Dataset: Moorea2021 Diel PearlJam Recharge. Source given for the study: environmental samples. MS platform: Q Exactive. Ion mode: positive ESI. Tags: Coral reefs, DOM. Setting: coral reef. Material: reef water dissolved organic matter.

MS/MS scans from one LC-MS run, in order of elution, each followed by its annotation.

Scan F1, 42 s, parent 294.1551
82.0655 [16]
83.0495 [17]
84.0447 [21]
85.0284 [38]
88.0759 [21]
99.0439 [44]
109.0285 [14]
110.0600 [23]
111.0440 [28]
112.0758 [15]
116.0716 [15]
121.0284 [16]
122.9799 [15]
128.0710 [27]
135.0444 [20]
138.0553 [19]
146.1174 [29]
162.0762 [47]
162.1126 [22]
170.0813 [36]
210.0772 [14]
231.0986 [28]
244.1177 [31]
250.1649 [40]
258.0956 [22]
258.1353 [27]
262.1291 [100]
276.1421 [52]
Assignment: The ion is C12H24NO7+.
Peak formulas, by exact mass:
82.0655 C5H8N+
83.0495 C5H7O+
84.0447 C4H6NO+
85.0284 C4H5O2+
88.0759 C4H10NO+
99.0439 C5H7O2+
109.0285 C6H5O2+
110.0600 C6H8NO+
111.0440 C6H7O2+
112.0758 C6H10NO+
116.0716 C5H10NO2+
121.0284 C7H5O2+
128.0710 C6H10NO2+
135.0444 C8H7O2+
138.0553 C7H8NO2+
146.1174 C7H16NO2+
162.0762 C6H12NO4+
162.1126 C7H16NO3+
210.0772 C10H12NO4+ loss of C2H12O3
244.1177 C11H18NO5+ loss of CH6O2
250.1649 C11H24NO5+ loss of CO2
262.1291 C11H20NO6+ loss of CH4O

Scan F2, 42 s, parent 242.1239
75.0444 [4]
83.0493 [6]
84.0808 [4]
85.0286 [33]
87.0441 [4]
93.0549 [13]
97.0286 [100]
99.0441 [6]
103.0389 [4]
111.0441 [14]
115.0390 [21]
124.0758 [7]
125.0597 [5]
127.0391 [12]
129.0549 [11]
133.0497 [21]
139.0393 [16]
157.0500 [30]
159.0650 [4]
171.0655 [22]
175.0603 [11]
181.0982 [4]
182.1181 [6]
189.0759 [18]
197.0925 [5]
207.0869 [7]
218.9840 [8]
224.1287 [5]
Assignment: The ion is C8H20NO7+. Another ion of the same compound would help confirm this.
Peak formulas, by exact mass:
75.0444 C3H7O2+
83.0493 C5H7O+
85.0286 C4H5O2+
93.0549 C3H9O3+
97.0286 C5H5O2+
99.0441 C5H7O2+
103.0389 C4H7O3+
111.0441 C6H7O2+
115.0390 C5H7O3+
124.0758 C7H10NO+
125.0597 C7H9O2+
127.0391 C6H7O3+
129.0549 C6H9O3+
133.0497 C5H9O4+
139.0393 C7H7O3+
157.0500 C7H9O4+ loss of CH11NO3
171.0655 C8H11O4+ loss of H9NO3
175.0603 C7H11O5+ loss of CH9NO2
189.0759 C8H13O5+ loss of 2 H2O + NH3
207.0869 C8H15O6+ loss of H2O + NH3

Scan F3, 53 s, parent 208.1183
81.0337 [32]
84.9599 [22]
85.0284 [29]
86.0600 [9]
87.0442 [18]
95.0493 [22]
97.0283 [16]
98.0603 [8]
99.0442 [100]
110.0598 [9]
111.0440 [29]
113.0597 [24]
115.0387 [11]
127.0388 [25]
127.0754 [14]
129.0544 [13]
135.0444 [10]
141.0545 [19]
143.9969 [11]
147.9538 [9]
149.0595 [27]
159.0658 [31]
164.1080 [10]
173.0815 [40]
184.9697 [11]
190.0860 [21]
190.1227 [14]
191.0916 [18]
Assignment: The ion is C8H18NO5+.
Peak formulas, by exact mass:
81.0337 C5H5O+
85.0284 C4H5O2+
87.0442 C4H7O2+
95.0493 C6H7O+
97.0283 C5H5O2+
99.0442 C5H7O2+
111.0440 C6H7O2+ loss of C2H11NO3
113.0597 C6H9O2+ loss of C2H9NO3
115.0387 C5H7O3+ loss of C3H11NO2
127.0388 C6H7O3+ loss of C2H11NO2
127.0754 C7H11O2+ loss of CH7NO3
129.0544 C6H9O3+ loss of C2H9NO2
141.0545 C7H9O3+ loss of CH9NO2
159.0658 C7H11O4+ loss of CH7NO
173.0815 C8H13O4+ loss of H2O + NH3
191.0916 C8H15O5+ loss of NH3

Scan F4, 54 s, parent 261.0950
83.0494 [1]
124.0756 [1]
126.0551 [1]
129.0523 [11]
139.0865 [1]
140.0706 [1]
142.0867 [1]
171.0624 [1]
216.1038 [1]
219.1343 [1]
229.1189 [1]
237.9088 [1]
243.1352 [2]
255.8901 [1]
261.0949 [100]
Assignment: C9H18NaO7+; most likely C9H18O7 as [M+Na]+. No structure assigned.
Peak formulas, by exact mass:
83.0494 C5H7O+
129.0523 C4H10NaO3+
171.0624 C6H12NaO4+ loss of C3H6O3
261.0949 C9H18NaO7+ precursor

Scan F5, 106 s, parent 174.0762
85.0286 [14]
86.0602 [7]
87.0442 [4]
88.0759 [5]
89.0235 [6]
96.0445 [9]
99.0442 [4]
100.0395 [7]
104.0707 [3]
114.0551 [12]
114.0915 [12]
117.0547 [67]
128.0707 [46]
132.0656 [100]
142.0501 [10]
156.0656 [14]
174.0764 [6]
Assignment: C7H12NO4+; most likely C7H11NO4 as [M+H]+. No structure assigned.
Peak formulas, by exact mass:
85.0286 C4H5O2+ loss of C3H7NO2
86.0602 C4H8NO+ loss of C3H4O3
88.0759 C4H10NO+ loss of C3H2O3
89.0235 C3H5O3+ loss of C4H7NO
96.0445 C5H6NO+ loss of C2H6O3
99.0442 C5H7O2+ loss of C2H5NO2
100.0395 C4H6NO2+ loss of C3H6O2
114.0551 C5H8NO2+ loss of C2H4O2
117.0547 C5H9O3+ loss of C2H3NO
128.0707 C6H10NO2+ loss of CH2O2
132.0656 C5H10NO3+ loss of C2H2O
142.0501 C6H8NO3+ loss of CH4O
156.0656 C7H10NO3+ loss of H2O
174.0764 C7H12NO4+ precursor

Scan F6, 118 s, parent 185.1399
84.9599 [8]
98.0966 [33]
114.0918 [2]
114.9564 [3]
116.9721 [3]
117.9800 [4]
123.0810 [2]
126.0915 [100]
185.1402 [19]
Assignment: The ion is C8H17N4O+.
Peak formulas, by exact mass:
98.0966 C6H12N+ loss of C2H5N3O
126.0915 C7H12NO+ loss of CH5N3
185.1402 C8H17N4O+ precursor

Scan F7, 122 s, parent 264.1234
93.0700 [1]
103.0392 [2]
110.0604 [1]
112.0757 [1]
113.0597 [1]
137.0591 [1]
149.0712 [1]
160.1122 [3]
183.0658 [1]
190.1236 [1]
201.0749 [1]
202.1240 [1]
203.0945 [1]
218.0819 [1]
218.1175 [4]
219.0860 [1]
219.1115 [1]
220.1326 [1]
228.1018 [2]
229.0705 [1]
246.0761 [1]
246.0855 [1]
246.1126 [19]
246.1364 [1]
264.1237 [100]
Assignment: C14H18NO4+; most likely C14H17NO4 as [M+H]+. No structure assigned.
Peak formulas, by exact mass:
93.0700 C7H9+
103.0392 C4H7O3+
113.0597 C6H9O2+
160.1122 C11H14N+
183.0658 C9H11O4+ loss of C5H7N
190.1236 C12H16NO+ loss of C2H2O3
218.0819 C12H12NO3+ loss of C2H6O
218.1175 C13H16NO2+ loss of CH2O2
220.1326 C13H18NO2+ loss of CO2
228.1018 C14H14NO2+ loss of 2 H2O
246.1126 C14H16NO3+ loss of H2O
264.1237 C14H18NO4+ precursor

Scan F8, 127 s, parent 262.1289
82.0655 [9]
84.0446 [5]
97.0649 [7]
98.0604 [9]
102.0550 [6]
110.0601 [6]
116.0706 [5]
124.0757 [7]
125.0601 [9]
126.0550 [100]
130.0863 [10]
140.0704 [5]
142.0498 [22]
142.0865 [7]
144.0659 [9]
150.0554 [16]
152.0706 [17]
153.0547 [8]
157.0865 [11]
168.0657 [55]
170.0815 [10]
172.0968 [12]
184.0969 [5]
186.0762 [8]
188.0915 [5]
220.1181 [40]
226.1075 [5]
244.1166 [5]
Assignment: The ion is C11H20NO6+.
Peak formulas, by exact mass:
82.0655 C5H8N+
84.0446 C4H6NO+
97.0649 C6H9O+
98.0604 C5H8NO+
102.0550 C4H8NO2+
110.0601 C6H8NO+
116.0706 C5H10NO2+
124.0757 C7H10NO+
125.0601 C7H9O2+
126.0550 C6H8NO2+
130.0863 C6H12NO2+
140.0704 C7H10NO2+
142.0498 C6H8NO3+
142.0865 C7H12NO2+
144.0659 C6H10NO3+
150.0554 C8H8NO2+
152.0706 C8H10NO2+
153.0547 C8H9O3+
157.0865 C8H13O3+
168.0657 C8H10NO3+ loss of C3H10O3
170.0815 C8H12NO3+ loss of C3H8O3
172.0968 C8H14NO3+ loss of C3H6O3
184.0969 C9H14NO3+ loss of C2H6O3
186.0762 C8H12NO4+ loss of C3H8O2
188.0915 C8H14NO4+ loss of C3H6O2
220.1181 C9H18NO5+ loss of C2H2O
226.1075 C11H16NO4+ loss of 2 H2O

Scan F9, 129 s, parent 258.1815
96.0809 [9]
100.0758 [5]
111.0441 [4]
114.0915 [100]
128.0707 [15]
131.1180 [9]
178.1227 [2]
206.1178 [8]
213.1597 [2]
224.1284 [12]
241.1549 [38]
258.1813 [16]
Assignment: C12H24N3O3+; most likely C12H23N3O3 as [M+H]+. No structure assigned. Class: Fatty Acyls.
Possible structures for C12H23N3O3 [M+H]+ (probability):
NC(=O)CCCCCNC(=O)CCCCC(N)=O (in silico): 18%
not listed: 82%
Peak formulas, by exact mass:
96.0809 C6H10N+
100.0758 C5H10NO+
111.0441 C6H7O2+
114.0915 C6H12NO+
128.0707 C6H10NO2+
131.1180 C6H15N2O+
241.1549 C12H21N2O3+ loss of NH3
258.1813 C12H24N3O3+ precursor

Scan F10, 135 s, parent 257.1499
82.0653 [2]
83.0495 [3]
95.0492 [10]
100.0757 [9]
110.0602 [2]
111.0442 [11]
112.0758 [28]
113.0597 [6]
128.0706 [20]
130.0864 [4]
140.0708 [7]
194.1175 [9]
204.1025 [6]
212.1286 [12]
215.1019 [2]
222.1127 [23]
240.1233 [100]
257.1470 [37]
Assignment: The ion is C12H21N2O4+.
Peak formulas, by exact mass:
95.0492 C6H7O+
100.0757 C5H10NO+
111.0442 C6H7O2+
112.0758 C6H10NO+
113.0597 C6H9O2+
128.0706 C6H10NO2+
130.0864 C6H12NO2+
140.0708 C7H10NO2+
194.1175 C11H16NO2+ loss of CH5NO2
204.1025 C12H14NO2+ loss of 2 H2O + NH3
212.1286 C11H18NO3+ loss of CH3NO
222.1127 C12H16NO3+ loss of H2O + NH3
240.1233 C12H18NO4+ loss of NH3
257.1470 C12H21N2O4+ precursor

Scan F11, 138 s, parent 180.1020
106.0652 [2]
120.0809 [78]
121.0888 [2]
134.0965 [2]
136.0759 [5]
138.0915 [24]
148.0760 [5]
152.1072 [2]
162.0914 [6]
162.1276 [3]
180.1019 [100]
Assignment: The ion is C10H14NO2+.
Peak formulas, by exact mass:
120.0809 C8H10N+ loss of C2H4O2
136.0759 C8H10NO+ loss of C2H4O
138.0915 C8H12NO+ loss of C2H2O
148.0760 C9H10NO+ loss of CH4O
162.0914 C10H12NO+ loss of H2O
180.1019 C10H14NO2+ precursor

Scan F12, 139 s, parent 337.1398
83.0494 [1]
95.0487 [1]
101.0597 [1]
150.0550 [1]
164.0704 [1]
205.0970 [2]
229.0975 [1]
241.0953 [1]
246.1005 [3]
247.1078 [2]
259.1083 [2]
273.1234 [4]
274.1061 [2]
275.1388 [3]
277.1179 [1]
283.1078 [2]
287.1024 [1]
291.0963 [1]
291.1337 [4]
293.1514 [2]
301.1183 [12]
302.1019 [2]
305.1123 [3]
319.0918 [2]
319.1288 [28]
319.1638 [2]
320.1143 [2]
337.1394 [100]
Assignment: C16H21N2O6+; most likely C16H20N2O6 as [M+H]+. No structure assigned.
Peak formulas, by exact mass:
101.0597 C5H9O2+
205.0970 C11H13N2O2+
247.1078 C13H15N2O3+ loss of C3H6O3
259.1083 C14H15N2O3+ loss of C2H6O3
273.1234 C15H17N2O3+ loss of CH2O2 + H2O
275.1388 C15H19N2O3+ loss of CH2O3
277.1179 C14H17N2O4+ loss of C2H4O2
283.1078 C16H15N2O3+ loss of 3 H2O
287.1024 C15H15N2O4+ loss of CH6O2
291.1337 C15H19N2O4+ loss of CH2O2
301.1183 C16H17N2O4+ loss of 2 H2O
302.1019 C16H16NO5+ loss of H2O + NH3
319.1288 C16H19N2O5+ loss of H2O
337.1394 C16H21N2O6+ precursor

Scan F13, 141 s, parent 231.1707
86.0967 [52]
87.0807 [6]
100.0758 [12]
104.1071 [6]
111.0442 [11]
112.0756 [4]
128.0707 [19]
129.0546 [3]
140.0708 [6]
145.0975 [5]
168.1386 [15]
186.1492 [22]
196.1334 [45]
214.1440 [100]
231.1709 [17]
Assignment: C11H23N2O3+; most likely C11H22N2O3 as [M+H]+. No structure assigned. Class: Fatty Acyls.
Possible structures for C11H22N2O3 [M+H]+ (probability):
NC(=O)CCCCC(=O)NCCCCCO (in silico): 14%
not listed: 86%
Peak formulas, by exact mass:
86.0967 C5H12N+
87.0807 C5H11O+
100.0758 C5H10NO+
104.1071 C5H14NO+
111.0442 C6H7O2+
112.0756 C6H10NO+
128.0707 C6H10NO2+
145.0975 C6H13N2O2+ loss of C5H10O
168.1386 C10H18NO+ loss of CH5NO2
186.1492 C10H20NO2+ loss of CH3NO
196.1334 C11H18NO2+ loss of H2O + NH3
214.1440 C11H20NO3+ loss of NH3
231.1709 C11H23N2O3+ precursor

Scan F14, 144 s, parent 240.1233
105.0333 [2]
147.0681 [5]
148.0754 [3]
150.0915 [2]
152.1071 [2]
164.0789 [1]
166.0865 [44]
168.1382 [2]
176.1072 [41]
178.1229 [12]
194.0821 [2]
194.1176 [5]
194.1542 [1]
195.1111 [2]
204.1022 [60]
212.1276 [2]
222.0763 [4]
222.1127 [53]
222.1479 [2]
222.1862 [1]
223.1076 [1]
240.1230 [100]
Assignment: C12H18NO4+; most likely C12H17NO4 as [M+H]+. No structure assigned.
Peak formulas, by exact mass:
148.0754 C9H10NO+ loss of C3H8O3
166.0865 C9H12NO2+ loss of C3H6O2
176.1072 C11H14NO+ loss of CH2O2 + H2O
178.1229 C11H16NO+ loss of CH2O3
194.1176 C11H16NO2+ loss of CH2O2
204.1022 C12H14NO2+ loss of 2 H2O
222.1127 C12H16NO3+ loss of H2O
240.1230 C12H18NO4+ precursor

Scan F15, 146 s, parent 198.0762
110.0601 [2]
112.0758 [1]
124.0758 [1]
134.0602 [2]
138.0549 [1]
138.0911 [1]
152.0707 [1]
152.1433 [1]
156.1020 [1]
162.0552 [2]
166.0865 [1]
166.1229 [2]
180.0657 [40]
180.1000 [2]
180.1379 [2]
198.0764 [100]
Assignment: The ion is C9H12NO4+.
Peak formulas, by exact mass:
134.0602 C8H8NO+ loss of CH2O2 + H2O
162.0552 C9H8NO2+ loss of 2 H2O
180.0657 C9H10NO3+ loss of H2O
198.0764 C9H12NO4+ precursor

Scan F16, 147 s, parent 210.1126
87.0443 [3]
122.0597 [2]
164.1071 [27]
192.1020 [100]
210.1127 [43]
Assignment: C11H16NO3+; most likely C11H15NO3 as [M+H]+. No structure assigned.
Possible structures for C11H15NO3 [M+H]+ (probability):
C=CC1C(O)OC=C2C(=O)N(C)CCC21: 12%
1-methyl-2-oxo-1-azaspiro[4.5]dec-6-ene-9-carboxylic acid, CN1C(=O)CCC12C=CCC(C(=O)O)C2: 5%
not listed: 83%
Peak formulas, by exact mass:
164.1071 C10H14NO+ loss of CH2O2
192.1020 C11H14NO2+ loss of H2O
210.1127 C11H16NO3+ precursor

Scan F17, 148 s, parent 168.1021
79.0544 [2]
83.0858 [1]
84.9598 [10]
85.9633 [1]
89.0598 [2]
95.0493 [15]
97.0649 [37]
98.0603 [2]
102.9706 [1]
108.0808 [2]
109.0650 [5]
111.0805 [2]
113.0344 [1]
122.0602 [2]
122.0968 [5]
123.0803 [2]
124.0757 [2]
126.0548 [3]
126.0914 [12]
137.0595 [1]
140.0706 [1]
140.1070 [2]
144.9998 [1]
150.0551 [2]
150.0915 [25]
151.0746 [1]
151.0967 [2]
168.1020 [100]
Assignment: The ion is C9H14NO2+.
Peak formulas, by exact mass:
79.0544 C6H7+ loss of C3H7NO2
95.0493 C6H7O+ loss of C3H7NO
97.0649 C6H9O+ loss of C3H5NO
98.0603 C5H8NO+ loss of C4H6O
108.0808 C7H10N+ loss of C2H4O2
109.0650 C7H9O+ loss of C2H5NO
111.0805 C7H11O+ loss of C2H3NO
122.0602 C7H8NO+ loss of C2H6O
122.0968 C8H12N+ loss of CH2O2
123.0803 C8H11O+ loss of CH3NO
124.0757 C7H10NO+ loss of C2H4O
126.0548 C6H8NO2+ loss of C3H6
126.0914 C7H12NO+ loss of C2H2O
140.1070 C8H14NO+ loss of CO
150.0915 C9H12NO+ loss of H2O
168.1020 C9H14NO2+ precursor

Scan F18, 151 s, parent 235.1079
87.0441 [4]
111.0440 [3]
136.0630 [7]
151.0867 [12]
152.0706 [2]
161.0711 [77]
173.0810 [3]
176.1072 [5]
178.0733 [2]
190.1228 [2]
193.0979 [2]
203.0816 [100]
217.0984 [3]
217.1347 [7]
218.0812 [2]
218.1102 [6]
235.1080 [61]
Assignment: The ion is C12H15N2O3+.
Peak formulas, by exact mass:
87.0441 C4H7O2+
151.0867 C8H11N2O+ loss of C4H4O2
161.0711 C9H9N2O+ loss of C3H6O2
176.1072 C11H14NO+ loss of CHNO2
203.0816 C11H11N2O2+ loss of CH4O
235.1080 C12H15N2O3+ precursor

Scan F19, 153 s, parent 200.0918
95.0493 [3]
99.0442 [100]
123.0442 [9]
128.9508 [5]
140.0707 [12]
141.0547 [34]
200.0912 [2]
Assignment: The ion is C9H14NO4+.
Peak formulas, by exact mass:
99.0442 C5H7O2+
123.0442 C7H7O2+ loss of C2H7NO2
140.0707 C7H10NO2+ loss of C2H4O2
141.0547 C7H9O3+ loss of C2H5NO
200.0912 C9H14NO4+ precursor

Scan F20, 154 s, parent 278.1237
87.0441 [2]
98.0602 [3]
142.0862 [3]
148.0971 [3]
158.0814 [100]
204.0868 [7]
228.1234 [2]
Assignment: C11H20NO7+; most likely C11H19NO7 as [M+H]+. No structure assigned. Class: Carboxylic acids and derivatives.
Peak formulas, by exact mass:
158.0814 C7H12NO3+
204.0868 C8H14NO5+ loss of C3H6O2
